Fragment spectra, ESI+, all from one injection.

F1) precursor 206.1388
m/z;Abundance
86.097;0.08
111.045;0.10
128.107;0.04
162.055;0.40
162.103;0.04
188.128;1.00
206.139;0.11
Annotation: Likely formula C9H19NO4 ([M+H]+, ion C9H20NO4+). Confidence 0.96. It comes off at 0.5 min.
Peak assignments: 206.139 C9H20NO4+ precursor | 188.128 C9H18NO3+ (H2O lost) | 128.107 C7H14NO+ (C2H6O3 lost) | 111.045 C6H7O2+ (C3H13NO2 lost) | 86.097 C5H12N+ (C4H8O4 lost)

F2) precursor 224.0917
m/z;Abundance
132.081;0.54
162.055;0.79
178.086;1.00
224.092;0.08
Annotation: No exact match. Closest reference: a known compound, O=C(O)C(Cc1ccccc1)NCC(O)CO ([M+H]+ 240.1230), shifted by -16.0313 (-CH4). Likely C11H13NO4, observed as [M+H]+. The link is tentative. It comes off at 0.9 min.
Peak assignments: 224.092 C11H14NO4+ precursor | 178.086 C10H12NO2+ (CH2O2 lost) | 162.055 C9H8NO2+ (C2H6O2 lost) | 132.081 C9H10N+ (C2H4O4 lost)

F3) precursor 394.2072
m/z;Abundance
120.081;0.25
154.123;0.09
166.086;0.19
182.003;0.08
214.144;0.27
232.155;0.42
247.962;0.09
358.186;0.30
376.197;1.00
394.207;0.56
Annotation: Formula only (level 4): ion C17H32NO9+; adduct uncertain. It comes off at 0.8 min.
Peak assignments: 394.207 C17H32NO9+ precursor | 376.197 C17H30NO8+ (H2O lost) | 358.186 C17H28NO7+ (2 H2O lost) | 232.155 C11H22NO4+ (C6H10O5 lost) | 214.144 C11H20NO3+ (C6H12O6 lost) | 166.086 C9H12NO2+ | 154.123 C9H16NO+ | 120.081 C8H10N+

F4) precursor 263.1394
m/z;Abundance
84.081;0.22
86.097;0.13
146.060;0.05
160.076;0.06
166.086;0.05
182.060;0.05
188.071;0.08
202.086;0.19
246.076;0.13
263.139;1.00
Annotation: Best ion formula, uncertain: C14H19N2O3+. Confidence 0.75. It comes off at 2.4 min.
Peak assignments: 263.139 C14H19N2O3+ precursor | 202.086 C12H12NO2+ (C2H7NO lost) | 188.071 C11H10NO2+ (C3H9NO lost) | 182.060 C12H8NO+ (C2H11NO2 lost) | 166.086 C9H12NO2+ (C5H7NO lost) | 160.076 C10H10NO+ (C4H9NO2 lost) | 146.060 C9H8NO+ (C5H11NO2 lost) | 86.097 C5H12N+ (C9H7NO3 lost) | 84.081 C5H10N+ (C9H9NO3 lost)

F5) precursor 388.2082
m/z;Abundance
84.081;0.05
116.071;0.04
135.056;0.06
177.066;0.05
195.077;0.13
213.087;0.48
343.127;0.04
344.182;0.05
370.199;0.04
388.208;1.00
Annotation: Best ion formula, uncertain: C17H30N3O7+. Another ion of the same compound would help confirm this. Confidence 0.65. It comes off at 2.6 min.
Peak assignments: 388.208 C17H30N3O7+ precursor | 370.199 C17H28N3O6+ (H2O lost) | 344.182 C15H26N3O6+ (C2H4O lost) | 213.087 C9H13N2O4+ (C8H17NO3 lost) | 195.077 C9H11N2O3+ (C8H19NO4 lost) | 177.066 C9H9N2O2+ | 135.056 C7H7N2O+ | 116.071 C5H10NO2+ | 84.081 C5H10N+

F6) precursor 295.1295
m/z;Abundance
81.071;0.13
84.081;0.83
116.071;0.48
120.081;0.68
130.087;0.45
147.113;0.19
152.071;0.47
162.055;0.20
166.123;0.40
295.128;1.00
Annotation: Best ion formula, uncertain: C14H19N2O5+. Likely class: Carboxylic acids and derivatives. Confidence 0.87. It comes off at 1.1 min.
Peak assignments: 295.128 C14H19N2O5+ precursor | 166.123 C10H16NO+ (C4H3NO4 lost) | 162.055 C9H8NO2+ (C5H11NO3 lost) | 152.071 C8H10NO2+ (C6H9NO3 lost) | 147.113 C6H15N2O2+ (C8H4O3 lost) | 130.087 C6H12NO2+ (C8H7NO3 lost) | 120.081 C8H10N+ (C6H9NO5 lost) | 116.071 C5H10NO2+ (C9H9NO3 lost) | 84.081 C5H10N+ | 81.071 C6H9+

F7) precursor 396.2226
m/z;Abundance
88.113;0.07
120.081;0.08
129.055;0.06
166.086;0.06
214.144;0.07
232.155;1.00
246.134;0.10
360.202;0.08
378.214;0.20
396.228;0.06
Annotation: Level 4: C17H34NO9+. It comes off at 0.7 min.
Peak assignments: 396.228 C17H34NO9+ precursor | 378.214 C17H32NO8+ (H2O lost) | 360.202 C17H30NO7+ (2 H2O lost) | 246.134 C11H20NO5+ (C6H14O4 lost) | 232.155 C11H22NO4+ (C6H12O5 lost) | 214.144 C11H20NO3+ (C6H14O6 lost) | 166.086 C9H12NO2+ | 129.055 C6H9O3+ | 120.081 C8H10N+ | 88.113 C5H14N+

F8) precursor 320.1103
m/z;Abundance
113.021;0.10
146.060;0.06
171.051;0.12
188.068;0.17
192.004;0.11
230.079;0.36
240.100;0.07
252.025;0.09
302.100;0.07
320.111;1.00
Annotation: Likely formula C14H19NO6 ([M+Na]+, ion C14H19NNaO6+). Likely class: Carboxylic acids and derivatives. Confidence 0.95. It comes off at 1.4 min.
Peak assignments: 320.111 C14H19NNaO6+ precursor | 302.100 C14H17NNaO5+ (H2O lost) | 240.100 C13H15NNaO2+ (CH4O4 lost) | 230.079 C11H13NNaO3+ (C3H6O3 lost) | 192.004 C7H5NaO5+• | 188.068 C9H11NNaO2+ (C5H8O4 lost) | 146.060 C9H8NO+ (C5H11NaO5 lost) | 113.021 C3H6NaO3+
Chance of each structure for C14H19NO6 [M+Na]+: O=C(O)C(Cc1ccccc1)NCC(=O)C(O)C(O)CO 9% | O=CC(NC(Cc1ccccc1)C(=O)O)C(O)C(O)CO (in silico) 9% | other 82%

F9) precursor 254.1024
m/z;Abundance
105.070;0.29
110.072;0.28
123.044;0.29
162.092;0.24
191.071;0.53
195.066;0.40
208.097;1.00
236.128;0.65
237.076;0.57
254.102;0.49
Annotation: Likely formula C12H15NO5 ([M+H]+, ion C12H16NO5+). Likely class: Carboxylic acids and derivatives. Confidence 0.99. It comes off at 2.4 min.
Peak assignments: 254.102 C12H16NO5+ precursor | 237.076 C12H13O5+ (NH3 lost) | 208.097 C11H14NO3+ (CH2O2 lost) | 195.066 C10H11O4+ (C2H5NO lost) | 191.071 C11H11O3+ (CH5NO2 lost) | 162.092 C10H12NO+ (C2H4O4 lost) | 123.044 C7H7O2+ (C5H9NO3 lost) | 105.070 C8H9+ (C4H7NO5 lost)

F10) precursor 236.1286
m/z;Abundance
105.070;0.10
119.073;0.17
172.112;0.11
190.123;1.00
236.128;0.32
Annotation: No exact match. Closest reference: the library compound, CC(O)CNC(Cc1ccccc1)C(=O)O ([M+H]+ 224.1281), shifted by +12.0000 (+C). Likely C13H17NO3, observed as [M+H]+. The formula is firmer than the structure. It comes off at 2.1 min.
Peak assignments: 236.128 C13H18NO3+ precursor | 190.123 C12H16NO+ (CH2O2 lost) | 172.112 C12H14N+ (CH2O2 + H2O lost) | 105.070 C8H9+ (C5H9NO3 lost)

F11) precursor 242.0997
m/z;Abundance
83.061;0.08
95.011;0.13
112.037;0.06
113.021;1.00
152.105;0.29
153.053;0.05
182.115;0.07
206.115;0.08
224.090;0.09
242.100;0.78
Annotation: Likely formula C9H17NO5 ([M+Na]+, ion C9H17NNaO5+). Confidence 0.99. It comes off at 0.9 min.
Peak assignments: 242.100 C9H17NNaO5+ precursor | 224.090 C9H15NNaO4+ (H2O lost) | 153.053 C6H10NaO3+ (C3H7NO2 lost) | 152.105 C7H15NNaO+ (C2H2O4 lost) | 113.021 C3H6NaO3+ (C6H11NO2 lost) | 112.037 C3H7NNaO2+ (C6H10O3 lost) | 95.011 C3H4NaO2+ (C6H13NO3 lost)
Chance of each structure for C9H17NO5 [M+Na]+: pantothenic acid, CC(C)(CO)C(O)C(=O)NCCC(=O)O 23% | other 77%

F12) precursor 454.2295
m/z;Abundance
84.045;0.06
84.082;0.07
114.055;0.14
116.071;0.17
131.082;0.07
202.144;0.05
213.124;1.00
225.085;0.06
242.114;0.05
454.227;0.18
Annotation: Likely formula C20H31N5O7 ([M+H]+, ion C20H32N5O7+). Another ion of the same compound would help confirm this. Confidence 0.93. It comes off at 2.6 min.
Peak assignments: 454.227 C20H32N5O7+ precursor | 242.114 C10H16N3O4+ | 213.124 C10H17N2O3+ | 202.144 C10H20NO3+ | 131.082 C5H11N2O2+ | 116.071 C5H10NO2+ | 114.055 C5H8NO2+ | 84.082 C5H10N+ | 84.045 C4H6NO+

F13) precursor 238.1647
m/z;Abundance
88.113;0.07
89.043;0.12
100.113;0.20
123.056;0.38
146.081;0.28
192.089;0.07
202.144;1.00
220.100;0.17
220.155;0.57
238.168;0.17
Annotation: Composition C10H24NO5+; not identified further. Another ion of the same compound would help confirm this. Confidence 0.93. It comes off at 0.7 min.
Peak assignments: 238.168 C10H24NO5+ precursor | 220.155 C10H22NO4+ (H2O lost) | 202.144 C10H20NO3+ (2 H2O lost) | 100.113 C6H14N+ (C4H10O5 lost) | 88.113 C5H14N+ (C5H10O5 lost)

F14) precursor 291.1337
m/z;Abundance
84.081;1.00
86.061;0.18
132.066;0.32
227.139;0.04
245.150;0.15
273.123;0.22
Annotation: Composition C15H19N2O4+; not identified further. Confidence 0.98. It comes off at 1.9 min.
Peak assignments: 273.123 C15H17N2O3+ (H2O lost) | 132.066 C5H10NO3+ (C10H9NO lost) | 86.061 C4H8NO+ | 84.081 C5H10N+

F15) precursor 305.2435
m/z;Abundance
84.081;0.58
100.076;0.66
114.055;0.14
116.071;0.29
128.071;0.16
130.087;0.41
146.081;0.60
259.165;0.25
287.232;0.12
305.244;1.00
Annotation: Composition C15H33N2O4+; not identified further. Likely class: Carboxylic acids and derivatives. Confidence 0.92. It comes off at 2.4 min.
Peak assignments: 305.244 C15H33N2O4+ precursor | 287.232 C15H31N2O3+ (H2O lost) | 146.081 C6H12NO3+ (C9H21NO lost) | 130.087 C6H12NO2+ (C9H21NO2 lost) | 128.071 C6H10NO2+ (C9H23NO2 lost) | 116.071 C5H10NO2+ (C10H23NO2 lost) | 114.055 C5H8NO2+ (C10H25NO2 lost) | 100.076 C5H10NO+ | 84.081 C5H10N+
Chance of each structure for C15H32N2O4 [M+H]+: 2-amino-6-(1,4-dihydroxynonan-3-ylamino)hexanoic acid, CCCCCC(O)C(CCO)NCCCCC(N)C(=O)O 22% | other 78%

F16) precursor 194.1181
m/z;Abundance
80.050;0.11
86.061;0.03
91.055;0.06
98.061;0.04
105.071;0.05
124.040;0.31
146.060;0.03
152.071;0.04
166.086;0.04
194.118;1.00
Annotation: Likely formula C11H15NO2 ([M+H]+, ion C11H16NO2+). Likely class: Pyridines and derivatives. Confidence 0.84. It comes off at 1.7 min.
Peak assignments: 194.118 C11H16NO2+ precursor | 166.086 C9H12NO2+ (C2H4 lost) | 152.071 C8H10NO2+ (C3H6 lost) | 146.060 C9H8NO+ (C2H8O lost) | 124.040 C6H6NO2+ (C5H10 lost) | 105.071 C8H9+ (C3H7NO2 lost) | 98.061 C5H8NO+ (C6H8O lost) | 91.055 C7H7+ (C4H9NO2 lost) | 86.061 C4H8NO+ (C7H8O lost) | 80.050 C5H6N+ (C6H10O2 lost)

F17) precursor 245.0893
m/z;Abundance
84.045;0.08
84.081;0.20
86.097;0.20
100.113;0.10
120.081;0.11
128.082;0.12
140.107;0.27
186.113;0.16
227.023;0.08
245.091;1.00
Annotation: Likely formula C11H14N2O3 ([M+Na]+, ion C11H14N2NaO3+). Likely class: Carboxylic acids and derivatives. Confidence 0.96. It comes off at 1.9 min.
Peak assignments: 245.091 C11H14N2NaO3+ precursor | 140.107 C8H14NO+ (C3NNaO2 lost) | 120.081 C8H10N+ (C3H4NNaO3 lost) | 86.097 C5H12N+ (C6H2NNaO3 lost) | 84.081 C5H10N+ (C6H4NNaO3 lost) | 84.045 C4H6NO+ (C7H8NNaO2 lost)
Chance of each structure for C11H14N2O3 [M+Na]+: Glycyl-phenylalanine, NCC(=O)NC(Cc1ccccc1)C(=O)O 19% | other 81%

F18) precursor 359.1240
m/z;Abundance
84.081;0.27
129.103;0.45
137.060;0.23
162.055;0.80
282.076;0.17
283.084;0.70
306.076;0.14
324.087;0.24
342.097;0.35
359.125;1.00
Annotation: Best ion formula, uncertain: C18H19N2O6+. Confidence 0.78. It comes off at 1.5 min.
Peak assignments: 359.125 C18H19N2O6+ precursor | 342.097 C18H16NO6+ (NH3 lost) | 324.087 C18H14NO5+ (H2O + NH3 lost) | 306.076 C18H12NO4+ (2 H2O + NH3 lost) | 283.084 C16H13NO4+• | 282.076 C16H12NO4+ (C2H7NO2 lost) | 162.055 C9H8NO2+ (C9H11NO4 lost) | 137.060 C8H9O2+ | 129.103 C6H13N2O+ | 84.081 C5H10N+

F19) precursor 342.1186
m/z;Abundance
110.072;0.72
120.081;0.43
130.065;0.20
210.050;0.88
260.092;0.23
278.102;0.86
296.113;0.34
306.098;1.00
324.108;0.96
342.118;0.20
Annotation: Likely formula C15H19NO8 ([M+H]+, ion C15H20NO8+). Likely class: Carboxylic acids and derivatives. Confidence 0.98. It comes off at 1.2 min.
Peak assignments: 342.118 C15H20NO8+ precursor | 324.108 C15H18NO7+ (H2O lost) | 306.098 C15H16NO6+ (2 H2O lost) | 296.113 C14H18NO6+ (CH2O2 lost) | 278.102 C14H16NO5+ (CH2O2 + H2O lost) | 260.092 C14H14NO4+ (CH6O4 lost) | 130.065 C9H8N+ | 120.081 C8H10N+
Chance of each structure for C15H19NO8 [M+H]+: O=C(O)C(Cc1ccccc1)NC(=O)C1OC(O)C(O)C(O)C1O (in silico) 11% | O=CC(O)C(O)C(O)C(O)C(=O)NC(Cc1ccccc1)C(=O)O (in silico) 5% | other 84%

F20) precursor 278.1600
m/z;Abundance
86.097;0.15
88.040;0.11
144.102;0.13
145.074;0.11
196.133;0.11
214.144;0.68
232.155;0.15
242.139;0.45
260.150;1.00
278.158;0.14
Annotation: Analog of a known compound (CC(C)CC(NC(C=O)C(O)C(O)C(O)CO)C(=O)O); mass difference -15.9949, -O. Formula C12H23NO6, [M+H]+. The formula is firmer than the structure. It comes off at 0.7 min.
Peak assignments: 278.158 C12H24NO6+ precursor | 260.150 C12H22NO5+ (H2O lost) | 242.139 C12H20NO4+ (2 H2O lost) | 232.155 C11H22NO4+ (CH2O2 lost) | 214.144 C11H20NO3+ (CH2O2 + H2O lost) | 196.133 C11H18NO2+ (CH6O4 lost) | 86.097 C5H12N+ (C7H12O6 lost)

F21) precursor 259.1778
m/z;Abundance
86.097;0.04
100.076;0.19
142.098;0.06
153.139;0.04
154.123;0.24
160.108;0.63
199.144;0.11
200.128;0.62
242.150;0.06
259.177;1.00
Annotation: Likely formula C11H22N4O3 ([M+H]+, ion C11H23N4O3+). Likely class: Carboxylic acids and derivatives. Confidence 0.95. It comes off at 2.3 min.
Peak assignments: 259.177 C11H23N4O3+ precursor | 242.150 C11H20N3O3+ (NH3 lost) | 200.128 C10H18NO3+ (CH5N3 lost) | 199.144 C10H19N2O2+ (CH4N2O lost) | 160.108 C6H14N3O2+ (C5H9NO lost) | 154.123 C9H16NO+ (C2H7N3O2 lost) | 153.139 C9H17N2+ (C2H6N2O3 lost) | 142.098 C6H12N3O+ (C5H11NO2 lost) | 100.076 C5H10NO+ (C6H13N3O2 lost) | 86.097 C5H12N+ (C6H11N3O3 lost)
Chance of each structure for C11H22N4O3 [M+H]+: CC(C)C(NC(=O)CCCCNC(=N)N)C(=O)O (in silico) 19% | other 81%

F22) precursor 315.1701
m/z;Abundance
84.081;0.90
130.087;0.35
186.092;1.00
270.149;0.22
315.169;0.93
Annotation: Composition C18H23N2O3+; not identified further. Confidence 0.98. It comes off at 1.0 min.
Peak assignments: 315.169 C18H23N2O3+ precursor | 270.149 C17H20NO2+ (CH3NO lost) | 186.092 C12H12NO+ (C6H11NO2 lost) | 130.087 C6H12NO2+ (C12H11NO lost) | 84.081 C5H10N+

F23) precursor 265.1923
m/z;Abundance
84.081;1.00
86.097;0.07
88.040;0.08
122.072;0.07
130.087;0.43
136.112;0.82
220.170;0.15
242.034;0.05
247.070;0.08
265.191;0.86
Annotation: Composition C15H25N2O2+; not identified further. Likely class: Carboxylic acids and derivatives. Confidence 0.99. It comes off at 1.4 min.
Peak assignments: 265.191 C15H25N2O2+ precursor | 220.170 C14H22NO+ (CH3NO lost) | 136.112 C9H14N+ (C6H11NO2 lost) | 130.087 C6H12NO2+ (C9H13N lost) | 88.040 C3H6NO2+ (C12H19N lost) | 86.097 C5H12N+ (C10H13NO2 lost) | 84.081 C5H10N+ (C10H15NO2 lost)

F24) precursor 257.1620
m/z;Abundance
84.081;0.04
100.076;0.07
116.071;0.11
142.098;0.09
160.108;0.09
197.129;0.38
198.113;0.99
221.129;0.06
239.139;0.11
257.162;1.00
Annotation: Likely formula C11H20N4O3 ([M+H]+, ion C11H21N4O3+). Likely class: Carboxylic acids and derivatives. Confidence 0.94. It comes off at 2.0 min.
Peak assignments: 257.162 C11H21N4O3+ precursor | 198.113 C10H16NO3+ (CH5N3 lost) | 197.129 C10H17N2O2+ (CH4N2O lost) | 160.108 C6H14N3O2+ (C5H7NO lost) | 142.098 C6H12N3O+ (C5H9NO2 lost) | 116.071 C5H10NO2+ (C6H11N3O lost) | 100.076 C5H10NO+ (C6H11N3O2 lost) | 84.081 C5H10N+ (C6H11N3O3 lost)
Chance of each structure for C11H20N4O3 [M+H]+: N=C(N)NCCCCC(=O)N1CCCC1C(=O)O (in silico) 20% | other 80%

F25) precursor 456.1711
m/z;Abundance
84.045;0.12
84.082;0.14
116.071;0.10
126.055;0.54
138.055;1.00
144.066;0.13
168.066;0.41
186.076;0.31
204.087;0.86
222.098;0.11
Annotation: Likely formula C17H29NO13 ([M+H]+, ion C17H30NO13+). Likely class: Organooxygen compounds. Confidence 0.97. It comes off at 2.5 min.
Peak assignments: 222.098 C8H16NO6+ | 204.087 C8H14NO5+ | 186.076 C8H12NO4+ | 168.066 C8H10NO3+ | 144.066 C6H10NO3+ | 138.055 C7H8NO2+ | 126.055 C6H8NO2+ | 116.071 C5H10NO2+ | 84.082 C5H10N+ | 84.045 C4H6NO+

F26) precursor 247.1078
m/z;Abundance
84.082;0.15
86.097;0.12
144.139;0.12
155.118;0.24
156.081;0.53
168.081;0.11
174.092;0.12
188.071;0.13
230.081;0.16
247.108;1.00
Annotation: Likely formula C13H14N2O3 ([M+H]+, ion C13H15N2O3+). Confidence 0.92. It comes off at 2.5 min.
Peak assignments: 247.108 C13H15N2O3+ precursor | 230.081 C13H12NO3+ (NH3 lost) | 188.071 C11H10NO2+ (C2H5NO lost) | 174.092 C11H12NO+ (C2H3NO2 lost) | 168.081 C12H10N+ (CH5NO3 lost) | 156.081 C11H10N+ (C2H5NO3 lost) | 84.082 C5H10N+ (C8H5NO3 lost)

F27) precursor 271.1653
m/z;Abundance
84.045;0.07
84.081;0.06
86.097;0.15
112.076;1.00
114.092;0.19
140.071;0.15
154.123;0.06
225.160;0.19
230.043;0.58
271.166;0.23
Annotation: Likely formula C13H22N2O4 ([M+H]+, ion C13H23N2O4+). Confidence 0.95. It comes off at 1.4 min.
Peak assignments: 271.166 C13H23N2O4+ precursor | 225.160 C12H21N2O2+ (CH2O2 lost) | 154.123 C9H16NO+ (C4H7NO3 lost) | 140.071 C7H10NO2+ (C6H13NO2 lost) | 114.092 C6H12NO+ (C7H11NO3 lost) | 112.076 C6H10NO+ (C7H13NO3 lost) | 86.097 C5H12N+ (C8H11NO4 lost) | 84.081 C5H10N+ (C8H13NO4 lost) | 84.045 C4H6NO+ (C9H17NO3 lost)

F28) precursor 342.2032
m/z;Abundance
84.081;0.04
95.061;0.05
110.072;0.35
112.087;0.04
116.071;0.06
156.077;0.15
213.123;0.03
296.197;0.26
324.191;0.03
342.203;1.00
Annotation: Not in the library, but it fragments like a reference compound (CCCCCCCCC(=O)NC(Cc1c[nH]cn1)C(=O)O) offset by +46.0055 = +CH2O2. That gives C16H27N3O5 ([M+H]+). The scaffold is a hypothesis. It comes off at 2.2 min.
Peak assignments: 342.203 C16H28N3O5+ precursor | 296.197 C15H26N3O3+ (CH2O2 lost) | 156.077 C6H10N3O2+ (C10H18O3 lost) | 116.071 C5H10NO2+ | 112.087 C5H10N3+ | 110.072 C5H8N3+ | 95.061 C5H7N2+ | 84.081 C5H10N+

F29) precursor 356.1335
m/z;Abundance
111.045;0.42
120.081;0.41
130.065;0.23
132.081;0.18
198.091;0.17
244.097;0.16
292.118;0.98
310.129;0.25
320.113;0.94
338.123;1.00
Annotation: Likely formula C16H21NO8 ([M+H]+, ion C16H22NO8+). Likely class: Carboxylic acids and derivatives. Confidence 0.99. It comes off at 2.3 min.
Peak assignments: 338.123 C16H20NO7+ (H2O lost) | 320.113 C16H18NO6+ (2 H2O lost) | 310.129 C15H20NO6+ (CH2O2 lost) | 292.118 C15H18NO5+ (CH2O2 + H2O lost) | 244.097 C14H14NO3+ (C2H8O5 lost) | 198.091 C13H12NO+ (C3H10O7 lost) | 132.081 C9H10N+ | 130.065 C9H8N+ | 120.081 C8H10N+ | 111.045 C6H7O2+
Chance of each structure for C16H21NO8 [M+H]+: COC1C(C(=O)NC(Cc2ccccc2)C(=O)O)OC(O)C(O)C1O (in silico) 10% | COC1C(O)OC(C(=O)NC(Cc2ccccc2)C(=O)O)C(O)C1O (in silico) 3% | other 87%

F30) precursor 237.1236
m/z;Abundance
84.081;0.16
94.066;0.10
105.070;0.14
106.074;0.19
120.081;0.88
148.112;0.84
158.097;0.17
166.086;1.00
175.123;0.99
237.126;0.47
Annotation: Likely formula C12H16N2O3 ([M+H]+, ion C12H17N2O3+). Confidence 0.85. It comes off at 1.8 min.
Peak assignments: 237.126 C12H17N2O3+ precursor | 175.123 C11H15N2+ (CH2O3 lost) | 166.086 C9H12NO2+ (C3H5NO lost) | 158.097 C11H12N+ (CH5NO3 lost) | 148.112 C10H14N+ (C2H3NO3 lost) | 120.081 C8H10N+ (C4H7NO3 lost) | 105.070 C8H9+ (C4H8N2O3 lost) | 94.066 C6H8N+ (C6H9NO3 lost) | 84.081 C5H10N+ (C7H7NO3 lost)
Chance of each structure for C12H16N2O3 [M+H]+: Ala-phe, CC(N)C(=O)NC(Cc1ccccc1)C(=O)O 18% | other 82%

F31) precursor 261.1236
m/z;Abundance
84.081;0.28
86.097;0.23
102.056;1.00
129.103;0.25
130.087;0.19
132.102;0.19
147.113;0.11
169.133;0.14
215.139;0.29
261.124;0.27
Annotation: Composition C14H17N2O3+; not identified further. Confidence 0.99. It comes off at 1.7 min.
Peak assignments: 261.124 C14H17N2O3+ precursor | 130.087 C6H12NO2+ (C8H5NO lost) | 129.103 C6H13N2O+ (C8H4O2 lost) | 102.056 C4H8NO2+ (C10H9NO lost) | 86.097 C5H12N+ (C9H5NO3 lost) | 84.081 C5H10N+ (C9H7NO3 lost)

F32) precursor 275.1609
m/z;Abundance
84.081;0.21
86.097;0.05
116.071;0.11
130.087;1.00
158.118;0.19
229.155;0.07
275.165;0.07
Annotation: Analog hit: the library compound | CCCNCC(=O)NC(C(=O)O)C(C)C | [M+H]+ | delta +58.0055 | +C2H2O2. Formula C12H22N2O5, [M+H]+. The scaffold is a hypothesis. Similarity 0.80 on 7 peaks. It comes off at 1.1 min.
Peak assignments: 229.155 C11H21N2O3+ (CH2O2 lost) | 158.118 C8H16NO2+ (C4H7NO3 lost) | 130.087 C6H12NO2+ (C6H11NO3 lost) | 116.071 C5H10NO2+ (C7H13NO3 lost)

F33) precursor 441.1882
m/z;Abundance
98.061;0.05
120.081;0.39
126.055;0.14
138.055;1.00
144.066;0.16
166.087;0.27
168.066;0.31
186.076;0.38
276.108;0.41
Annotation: Likely formula C20H28N2O9 ([M+H]+, ion C20H29N2O9+). Confidence 1.00. It comes off at 0.8 min.
Peak assignments: 276.108 C11H18NO7+ (C9H11NO2 lost) | 186.076 C8H12NO4+ | 168.066 C8H10NO3+ | 166.087 C9H12NO2+ | 144.066 C6H10NO3+ | 138.055 C7H8NO2+ | 126.055 C6H8NO2+ | 120.081 C8H10N+ | 98.061 C5H8NO+

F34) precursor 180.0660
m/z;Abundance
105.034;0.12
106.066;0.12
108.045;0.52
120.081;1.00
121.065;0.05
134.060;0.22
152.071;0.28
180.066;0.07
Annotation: Composition C9H10NO3+; not identified further. Confidence 0.99. It comes off at 2.6 min.
Peak assignments: 180.066 C9H10NO3+ precursor | 152.071 C8H10NO2+ (CO lost) | 134.060 C8H8NO+ (CH2O2 lost) | 121.065 C8H9O+ (CHNO2 lost) | 108.045 C6H6NO+ (C3H4O2 lost) | 106.066 C7H8N+ (C2H2O3 lost) | 105.034 C7H5O+ (C2H5NO2 lost)

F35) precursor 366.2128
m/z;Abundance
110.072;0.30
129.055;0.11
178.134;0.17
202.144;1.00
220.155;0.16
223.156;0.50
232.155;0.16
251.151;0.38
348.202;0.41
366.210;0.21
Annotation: Precursor ion composition C16H32NO8+; no structure assigned. It comes off at 1.2 min.
Peak assignments: 366.210 C16H32NO8+ precursor | 348.202 C16H30NO7+ (H2O lost) | 251.151 C11H23O6+ (C5H9NO2 lost) | 232.155 C11H22NO4+ (C5H10O4 lost) | 223.156 C10H23O5+ (C6H9NO3 lost) | 220.155 C10H22NO4+ (C6H10O4 lost) | 202.144 C10H20NO3+ (C6H12O5 lost) | 129.055 C6H9O3+

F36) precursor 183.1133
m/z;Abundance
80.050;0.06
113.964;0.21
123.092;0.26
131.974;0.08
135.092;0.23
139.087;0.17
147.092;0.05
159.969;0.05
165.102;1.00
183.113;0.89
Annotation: Composition C9H15N2O2+; not identified further. Confidence 0.99. It comes off at 2.1 min.
Peak assignments: 183.113 C9H15N2O2+ precursor | 165.102 C9H13N2O+ (H2O lost) | 147.092 C9H11N2+ (2 H2O lost) | 139.087 C7H11N2O+ (C2H4O lost) | 135.092 C8H11N2+ (CH4O2 lost) | 123.092 C7H11N2+ (C2H4O2 lost) | 80.050 C5H6N+ (C4H9NO2 lost)

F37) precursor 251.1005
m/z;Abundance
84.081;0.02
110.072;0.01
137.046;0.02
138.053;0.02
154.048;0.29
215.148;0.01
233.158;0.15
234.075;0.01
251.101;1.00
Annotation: Likely formula C10H16N2O4 ([M+Na]+, ion C10H16N2NaO4+). Likely class: Carboxylic acids and derivatives. Another ion of the same compound would help confirm this. Confidence 0.92. It comes off at 1.0 min.
Peak assignments: 251.101 C10H16N2NaO4+ precursor | 234.075 C10H13NNaO4+ (NH3 lost) | 154.048 C5H9NNaO3+ (C5H7NO lost) | 138.053 C5H9NNaO2+ (C5H7NO2 lost) | 84.081 C5H10N+ (C5H6NNaO4 lost)

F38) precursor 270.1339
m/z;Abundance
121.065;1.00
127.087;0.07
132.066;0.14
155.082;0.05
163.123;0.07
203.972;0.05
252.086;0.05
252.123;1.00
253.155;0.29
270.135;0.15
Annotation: Likely formula C13H19NO5 ([M+H]+, ion C13H20NO5+). Confidence 0.94. It comes off at 0.6 min.
Peak assignments: 270.135 C13H20NO5+ precursor | 252.123 C13H18NO4+ (H2O lost) | 132.066 C5H10NO3+ (C8H10O2 lost) | 121.065 C8H9O+ (C5H11NO4 lost)

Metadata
Sample origin: Mus musculus
Mass spectrometer: Q Exactive
Preparation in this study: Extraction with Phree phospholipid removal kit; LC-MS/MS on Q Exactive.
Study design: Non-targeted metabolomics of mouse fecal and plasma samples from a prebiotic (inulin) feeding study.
Material: feces
Extract: Phree phospholipid removal kit
Treatment: inulin prebiotic
Data set: Plasma and Fecal Samples
Tags: metabolomics, plasma
Repository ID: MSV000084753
